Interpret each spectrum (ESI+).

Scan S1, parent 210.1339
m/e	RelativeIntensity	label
83.0494	23	C5H7O+
85.0286	78	C4H5O2+
85.0650	20	C5H9O+
87.0443	100	C4H7O2+
99.0442	38	C5H7O2+
111.0443	20	C6H7O2+ (loss of C2H13NO3)
115.0756	13	C6H11O2+ (loss of C2H9NO3)
129.0549	21	C6H9O3+ (loss of C2H11NO2)
143.0705	27	C7H11O3+ (loss of CH9NO2)
161.0811	36	C7H13O4+ (loss of CH7NO)
Annotation?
Ion formula C8H20NO5+; adduct and structure open. Likely class: Organooxygen compounds. (p = 1.00). RT 73 s.

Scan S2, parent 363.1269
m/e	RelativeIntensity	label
171.0633	3	C6H12NaO4+
185.0423	1	C6H10NaO5+
187.0587	3	C6H12NaO5+
201.0731	2	C7H14NaO5+
217.0689	6	C7H14NaO6+
227.0900	1	C9H16NaO5+
245.1001	3	C9H18NaO6+
287.1104	1	C11H20NaO7+ (loss of C2H4O3)
331.1003	18	C12H20NaO9+ (loss of CH4O)
363.1263	100	precursor
What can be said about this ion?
Likely formula C13H24O10 ([M+Na]+, ion C13H24NaO10+). Likely class: Organooxygen compounds. This ion alone may not settle the call. (p = 0.93). RT 55 s.

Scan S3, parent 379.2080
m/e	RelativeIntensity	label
112.0759	24	C6H10NO+
153.1026	41	C8H13N2O+
169.0500	28	C8H9O4+
198.0761	20	C9H12NO4+
238.1072	18
298.1284	21	C14H20NO6+ (loss of C2H11NO2)
329.1702	21	C15H25N2O6+ (loss of CH6O2)
347.1822	68	C15H27N2O7+ (loss of CH4O)
348.1660	29	C15H26NO8+ (loss of CH5N)
379.2085	100	precursor
Annotation?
Ion formula C16H31N2O8+; adduct and structure open. This ion alone may not settle the call. (p = 0.92). RT 74 s.

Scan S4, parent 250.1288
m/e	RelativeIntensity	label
84.0447	47	C4H6NO+
126.0552	93	C6H8NO2+
128.0708	66	C6H10NO2+
138.0551	78	C7H8NO2+
140.0708	42	C7H10NO2+
158.0816	38	C7H12NO3+ (loss of C3H8O3)
168.0658	37	C8H10NO3+ (loss of C2H10O3)
182.0815	61	C9H12NO3+ (loss of CH8O3)
200.0920	100	C9H14NO4+ (loss of CH6O2)
218.1027	98	C9H16NO5+ (loss of CH4O)
Which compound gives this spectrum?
Likely formula C10H19NO6 ([M+H]+, ion C10H20NO6+). Likely class: Organooxygen compounds. (p = 0.95). RT 66 s.

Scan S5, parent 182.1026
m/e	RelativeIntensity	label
85.0286	16	C4H5O2+ (loss of C2H11NO3)
87.0443	5	C4H7O2+ (loss of C2H9NO3)
97.0287	6	C5H5O2+ (loss of CH11NO3)
115.0391	27	C5H7O3+ (loss of CH9NO2)
119.0493	14
123.0442	23
133.0497	100	C5H9O4+ (loss of CH7NO)
136.0759	55
147.0442	11
165.0550	23
What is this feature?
Likely formula C6H12O5 ([M+NH4]+, ion C6H16NO5+). (p = 0.97). RT 54 s.

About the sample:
Source given for the study: environmental samples
Acquired on: Q Exactive
Setting: coral reef, Moorea
Extract: solid-phase extraction (PPL)
Material: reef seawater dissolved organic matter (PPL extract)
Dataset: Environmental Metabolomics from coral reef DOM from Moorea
